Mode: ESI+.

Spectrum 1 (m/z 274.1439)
(115.0550 100) [C9H7+],(189.0557 37) [C11H9O3+ (C5H11N lost)],(143.0493 34) [C10H7O+],(123.0436 32) [C7H7O2+],(105.0712 29) [C8H9+],(164.1084 23) [C10H14NO+],(161.0603 21) [C10H9O2+],(147.0467 20),(189.0478 18),(133.0601 15),(107.0131 13),(135.0422 13),(151.0975 11),(133.0698 10)
ID: Ion C16H20NO3+, likely [M+H]+ of C16H19NO3; structure open. RT 360 s.
Candidates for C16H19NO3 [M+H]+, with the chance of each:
  O=C(C=CC=Cc1ccc(O)c(O)c1)N1CCCCC1 (20%)
  none of these (80%)

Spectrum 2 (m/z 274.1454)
(115.0550 100) [C9H7+],(189.0574 40) [C11H9O3+ (C5H11N lost)],(143.0500 34) [C10H7O+],(123.0447 33) [C7H7O2+],(171.0427 25),(161.0616 21) [C10H9O2+],(147.0442 19) [C9H7O2+],(105.0707 18) [C8H9+],(133.0652 12) [C9H9O+],(116.0594 12),(143.0563 11),(147.0502 10),(190.0616 10),(144.0568 8)
ID: Composition C16H20NO3+; not identified further. RT 359 s.

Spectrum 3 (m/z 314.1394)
(145.0291 100) [C9H5O2+],(121.0652 85) [C8H9O+],(117.0340 53) [C8H5O+],(177.0560 53) [C10H9O3+],(103.0544 19) [C8H7+],(149.0601 15) [C9H9O2+],(146.0331 11),(122.0682 8),(134.0373 6),(178.0584 6),(118.0366 4),(104.0581 2),(106.0440 1),(150.0614 1)
ID: [M+H]+, C18H19NO4, COc1cc(C=CC(O)=NCCc2ccc(O)cc2)ccc1O, feruloyltyramine [level 2] Regioisomers cannot be ruled out by MS2. (Benzenoids > Phenols). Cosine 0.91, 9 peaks. RT 306 s.

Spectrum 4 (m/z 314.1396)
(145.0295 100) [C9H5O2+],(121.0655 89) [C8H9O+],(177.0563 58) [C10H9O3+],(117.0337 51) [C8H5O+],(103.0549 19) [C8H7+],(149.0615 15) [C9H9O2+],(122.0694 8),(146.0331 8),(118.0364 6),(134.0375 5),(178.0602 5),(147.0351 2),(106.0437 2),(123.0698 1)
ID: Neutral formula C18H19NO4 ([M+H]+); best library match feruloyltyramine, SMILES COc1cc(C=CC(O)=NCCc2ccc(O)cc2)ccc1O. No standard was run, so an isomer is possible. Compound class: Benzenoids / Phenols. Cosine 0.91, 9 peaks. RT 307 s.

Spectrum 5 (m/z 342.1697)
(265.0859 100) [C17H13O3+ (C3H11NO lost)],(233.0560 56),(237.0929 44) [C16H13O2+],(205.0607 39),(222.0633 30),(177.0712 17) [C14H9+],(233.0711 16),(239.0609 16),(282.0906 16),(297.1194 15),(222.0723 13),(239.0758 13),(191.0804 12),(166.0902 11)
ID: Composition C20H24NO4+; not identified further. Class: Aporphines. RT 198 s.

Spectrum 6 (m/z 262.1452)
(145.0294 100) [C9H5O2+],(117.0351 81) [C8H5O+],(177.0558 51) [C10H9O3+ (C5H11N lost)],(146.0299 16),(149.0638 14),(112.0730 12),(178.0617 12),(146.0360 11),(118.0433 6),(107.0471 5),(159.0775 5),(131.0476 4),(163.0411 4),(174.1021 4)
ID: Composition C15H20NO3+; not identified further. Class: Cinnamic acids and derivatives. RT 361 s.

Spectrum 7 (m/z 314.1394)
(145.0302 100) [C9H5O2+],(121.0666 62) [C8H9O+],(177.0564 49) [C10H9O3+],(117.0348 33) [C8H5O+],(103.0533 22),(149.0657 14),(149.0567 8),(178.0595 7),(146.0299 6),(194.1152 4),(134.0398 4),(150.0673 4),(209.0749 3),(242.1402 3)
ID: Putatively feruloyltyramine (C18H19NO4, [M+H]+): COc1cc(C=CC(O)=NCCc2ccc(O)cc2)ccc1O Isomers are not excluded. (Benzenoids > Phenols). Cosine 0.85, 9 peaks. RT 309 s.

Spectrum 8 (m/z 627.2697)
(177.0526 100) [C5H9N2O5+],(121.0639 45),(177.0640 30),(314.1465 28),(145.0323 16),(178.0627 9),(315.1191 6),(145.0210 5),(315.1524 3),(271.7118 3),(120.0574 3),(294.0885 3),(178.0477 3),(152.1290 2)
ID: Composition C36H39N2O8+; not identified further. Class: Phenols. RT 305 s.
Candidates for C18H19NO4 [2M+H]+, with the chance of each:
  feruloyltyramine, COc1cc(C=CC(=O)NCCc2ccc(O)cc2)ccc1O (30%)
  none of these (70%)

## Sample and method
Source: Piper nigrum
Instrument: Xevo G2 Q-Tof
Method: positive ion mode, C18, Xevo G2 Q-TOF
Material: plant fruit
Extract: methanol
Dataset: LC-MS/MS data from 337 Medicinal Plants listed in Korean Pharmacopeia
